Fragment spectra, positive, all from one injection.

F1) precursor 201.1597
81.0701 1 "C6H9+"
83.0495 1 "C5H7O+"
84.0810 1 "C5H10N+"
94.0651 1 "C6H8N+"
100.0757 1 "C5H10NO+"
102.0550 2 "C4H8NO2+"
112.0757 13 "C6H10NO+"
123.1168 12 "C9H15+"
128.9508 1
138.1278 7 "C9H16N+"
156.1384 4 "C9H18NO+"
168.1383 5
173.1651 1 "C9H21N2O+"
201.1597 100 "C10H21N2O2+ precursor"
-> The ion is C10H21N2O2+. tR 0.6 min.

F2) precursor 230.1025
107.0493 7 "C7H7O+"
109.0650 10 "C7H9O+"
121.0650 5 "C8H9O+"
135.0440 8 "C8H7O2+"
149.0599 9 "C9H9O2+"
153.0545 14 "C8H9O3+"
167.0704 42 "C9H11O3+"
171.0652 14 "C8H11O4+"
177.0546 17 "C10H9O3+"
195.0651 30 "C10H11O4+"
213.0759 100 "C10H13O5+"
230.1019 7 "C10H16NO5+ precursor"
-> The ion is C10H16NO5+. tR 0.7 min.

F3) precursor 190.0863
107.9060 6
118.0651 20 "C8H8N+"
130.0652 100 "C9H8N+"
144.0808 70 "C10H10N+"
160.0758 4 "C10H10NO+"
166.9432 18
172.0757 35 "C11H10NO+"
190.0863 11 "C11H12NO2+ precursor"
-> Ion C11H12NO2+, likely [M+H]+ of C11H11NO2; structure open. Class: Indoles and derivatives. tR 1.1 min.
Possible structures for C11H11NO2 [M+H]+ (probability): 0.25 2-hydroxy-3-(1H-indol-3-yl)propanal, O=CC(O)Cc1c[nH]c2ccccc12 | 0.05 2-hydroxy-3-(1H-indol-2-yl)propanal, O=CC(O)Cc1cc2ccccc2[nH]1 | 0.70 something else

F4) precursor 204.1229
81.0699 8 "C6H9+"
85.0286 5 "C4H5O2+"
87.0441 5 "C4H7O2+"
95.0493 7 "C6H7O+"
95.0855 7 "C7H11+"
105.0699 5 "C8H9+"
109.0648 42 "C7H9O+"
111.0439 8 "C6H7O2+"
115.0390 13 "C5H7O3+"
123.0805 34
127.0752 13 "C7H11O2+"
133.0650 4 "C9H9O+"
141.0911 22 "C8H13O2+"
144.0807 21
151.0754 61 "C9H11O2+"
157.0856 4 "C8H13O3+"
162.9561 5
163.9405 8
169.0860 100 "C9H13O3+"
181.9507 6
187.0967 10 "C9H15O4+"
-> Ion C9H18NO4+, likely [M+NH4]+ of C9H14O4; structure open. tR 0.7 min.

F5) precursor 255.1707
76.0217 4
81.0700 2 "C6H9+"
111.0442 2 "C6H7O2+"
123.1169 45 "C9H15+"
138.1277 14 "C9H16N+"
166.0863 37 "C9H12NO2+"
179.0640 9
181.0854 3 "C10H13O3+"
213.9220 2
222.1491 6
227.0313 4
255.1704 100 "C13H23N2O3+ precursor"
-> Ion C13H23N2O3+, likely [M+H]+ of C13H22N2O3; structure open. Class: Piperidines. tR 1.5 min.
Possible structures for C13H22N2O3 [M+H]+ (probability): 0.50 CC1(C)CC(N2C(=O)CCC2=O)CC(C)(C)N1O | 0.04 CC1(C)CC(NC(=O)C=CC=O)CC(C)(C)N1O | 0.46 something else

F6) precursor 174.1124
88.0758 71 "C4H10NO+"
114.0551 11 "C5H8NO2+"
142.0864 100 "C7H12NO2+"
148.9773 5
174.1126 55 "C8H16NO3+ precursor"
-> Ion C8H16NO3+, likely [M+H]+ of C8H15NO3; structure open. tR 0.8 min.
Possible structures for C8H15NO3 [M+H]+ (probability): 0.45 3-methoxy-1-morpholin-4-ylpropan-1-one, COCCC(=O)N1CCOCC1 | 0.55 something else

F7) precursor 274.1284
88.0758 9
107.0491 19 "C7H7O+"
111.0442 11 "C6H7O2+"
116.0708 5
123.0804 4
125.0598 5 "C7H9O2+"
132.1019 5
133.0645 5 "C9H9O+"
147.0804 7 "C10H11O+"
151.0750 6 "C9H11O2+"
155.0703 5 "C8H11O3+"
167.9935 17
169.0861 10 "C9H13O3+"
175.0757 14 "C11H11O2+"
179.0706 6 "C10H11O3+"
193.0859 27 "C11H13O3+"
195.1012 4 "C11H15O3+"
197.0804 41 "C10H13O4+"
203.0704 10 "C12H11O3+"
206.8878 10
211.0975 13 "C11H15O4+"
221.0810 21 "C12H13O4+"
224.8987 11
239.0914 100 "C12H15O5+"
250.8770 10
256.1903 5
257.1021 90 "C12H17O6+"
274.1278 6 "C12H20NO6+ precursor"
-> The ion is C12H20NO6+. tR 1.4 min.

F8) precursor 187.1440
83.0493 8 "C5H7O+"
96.0808 34 "C6H10N+"
97.0760 11 "C5H9N2+"
97.0886 12
111.0917 18 "C6H11N2+"
112.0995 91
114.0913 84 "C6H12NO+"
142.1227 6 "C8H16NO+"
154.1226 38
187.1440 100 "C9H19N2O2+ precursor"
-> The ion is C9H19N2O2+. tR 0.8 min.

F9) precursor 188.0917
79.0544 6 "C6H7+"
83.0494 9 "C5H7O+"
86.0603 10
90.9476 6
93.0575 8
93.0703 7 "C7H9+"
95.0493 7 "C6H7O+"
97.0284 16 "C5H5O2+"
97.0649 27 "C6H9O+"
98.0966 11
101.0057 6
105.9108 11
109.0290 5 "C6H5O2+"
109.0650 6 "C7H9O+"
111.0442 27 "C6H7O2+"
111.0806 16 "C7H11O+"
111.9685 8
114.0550 48
123.9213 5
123.9452 7
125.0599 53 "C7H9O2+"
125.0964 15
142.0686 9
143.0704 15 "C7H11O3+"
143.0811 6
153.0547 79 "C8H9O3+"
153.0903 18
160.0757 13
160.9530 24
163.9404 8
164.9484 25
170.1176 8
171.0654 100 "C8H11O4+"
171.1012 7
182.9531 7
188.0921 30 "C8H14NO4+ precursor"
-> The ion is C8H14NO4+. tR 0.7 min.

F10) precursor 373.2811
96.0808 4 "C6H10N+"
112.0995 11
114.0914 10 "C6H12NO+"
154.1227 9 "C9H16NO+"
187.1441 100 "C9H19N2O2+"
-> The ion is C18H37N4O4+. tR 0.8 min.

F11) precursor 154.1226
79.0545 8 "C6H7+"
81.0574 4
81.0701 7 "C6H9+"
83.0493 75 "C5H7O+"
84.0811 8 "C5H10N+"
94.0651 5 "C6H8N+"
95.0854 6 "C7H11+"
96.0809 17 "C6H10N+"
98.0603 8 "C5H8NO+"
108.0806 4 "C7H10N+"
109.0283 3
109.1012 5 "C8H13+"
111.0916 6
112.0756 9 "C6H10NO+"
119.0852 3 "C9H11+"
121.0886 4
122.0966 18 "C8H12N+"
124.1240 4
126.0914 15 "C7H12NO+"
135.9453 3
136.0760 19
136.1122 3 "C9H14N+"
137.0596 3
137.1194 4
154.1227 100 "C9H16NO+ precursor"
-> The ion is C9H16NO+. tR 0.9 min.

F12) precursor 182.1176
94.0651 4 "C6H8N+"
112.9668 4
122.0602 21 "C7H8NO+"
146.0965 5 "C10H12N+"
147.0802 5 "C10H11O+"
164.1071 100 "C10H14NO+"
182.1176 43 "C10H16NO2+ precursor"
-> Ion C10H16NO2+, likely [M+H]+ of C10H15NO2; structure open. tR 1.3 min.

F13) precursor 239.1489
89.0598 100 "C4H9O2+"
133.0859 43 "C6H13O3+"
177.1121 4 "C8H17O4+"
239.1487 11 "C10H23O6+ precursor"
-> The ion is C10H23O6+. Class: Organooxygen compounds. tR 1.0 min.

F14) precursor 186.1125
81.0700 12 "C6H9+"
86.0602 4
95.0492 7 "C6H7O+"
95.0858 11 "C7H11+"
105.0701 37 "C8H9+"
109.0650 37 "C7H9O+"
111.0804 13 "C7H11O+"
123.0442 15 "C7H7O2+"
123.0802 37
126.0550 4
133.0647 10 "C9H9O+"
140.1070 34
151.0756 51 "C9H11O2+"
153.0912 5
168.0812 18
168.1019 46 "C9H14NO2+"
169.0860 97 "C9H13O3+"
186.1124 100 "C9H16NO3+ precursor"
-> The ion is C9H16NO3+. tR 1.2 min.

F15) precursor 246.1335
81.0337 13 "C5H5O+"
107.0492 4 "C7H7O+"
111.0442 6 "C6H7O2+"
123.0805 5
129.0699 5 "C10H9+"
133.0645 7 "C9H9O+"
135.0442 6 "C8H7O2+"
137.0600 7 "C8H9O2+"
139.0755 4 "C8H11O2+"
147.0808 14 "C10H11O+"
151.0755 17 "C9H11O2+"
155.0705 19 "C8H11O3+"
165.0911 11 "C10H13O2+"
167.0704 4 "C9H11O3+"
169.0862 12 "C9H13O3+"
175.0753 20 "C11H11O2+"
193.0860 100 "C11H13O3+"
211.0965 62 "C11H15O4+"
228.1225 6 "C11H18NO4+"
229.1074 13 "C11H17O5+"
-> Ion C11H20NO5+, likely [M+NH4]+ of C11H16O5; structure open. tR 1.2 min.

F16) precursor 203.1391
75.0636 5
76.0646 4
79.0547 3 "C6H7+"
81.0702 6 "C6H9+"
82.0653 2 "C5H8N+"
83.0860 2 "C6H11+"
84.0809 3 "C5H10N+"
85.0652 4 "C5H9O+"
86.0602 22 "C4H8NO+"
95.0493 6 "C6H7O+"
95.0856 2 "C7H11+"
96.0443 6 "C5H6NO+"
97.0476 3
97.0649 3 "C6H9O+"
98.0601 2 "C5H8NO+"
102.0914 4 "C5H12NO+"
104.0707 6 "C4H10NO2+"
107.0490 6 "C7H7O+"
108.0524 7
109.0647 2 "C7H9O+"
112.0758 22 "C6H10NO+"
113.0714 3 "C5H9N2O+"
113.0834 4
125.0700 2 "C6H9N2O+"
127.0866 3 "C6H11N2O+"
128.0943 2
130.0858 3 "C6H12NO2+"
140.1071 2 "C8H14NO+"
150.1142 2
158.1167 2 "C8H16NO2+"
161.9453 3
167.1187 3 "C9H15N2O+"
170.1165 2
185.1290 9 "C9H17N2O2+"
186.0850 2
203.1392 100 "C9H19N2O3+ precursor"
-> The ion is C9H19N2O3+. tR 0.7 min.

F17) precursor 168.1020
107.0492 100 "C7H7O+"
108.0445 9 "C6H6NO+"
126.0550 16 "C6H8NO2+"
150.0914 13 "C9H12NO+"
168.1020 23 "C9H14NO2+ precursor"
-> The ion is C9H14NO2+. tR 0.7 min.

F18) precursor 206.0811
159.0680 19 "C10H9NO+•"
160.0757 21 "C10H10NO+"
170.0602 12 "C11H8NO+"
188.0706 100 "C11H10NO2+"
206.0811 30 "C11H12NO3+ precursor"
-> Ion C11H12NO3+, likely [M+H]+ of C11H11NO3; structure open. tR 0.9 min.

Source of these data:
Organism: Marinobacter
Acquired on: Q Exactive
Preparation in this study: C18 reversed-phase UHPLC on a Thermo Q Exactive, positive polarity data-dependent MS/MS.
Study design: Small molecules were examined in the inhibitory zone of Marinobacter cultures. Cultures appear to be grown with and without 3 mM iron, with A and B series replicates, and compared by LC-MS/MS.
Run details: treatment: iron 3 mM
Title: Bacterial inhibitory zone exp 20190118
Tags: bacteria
Accession: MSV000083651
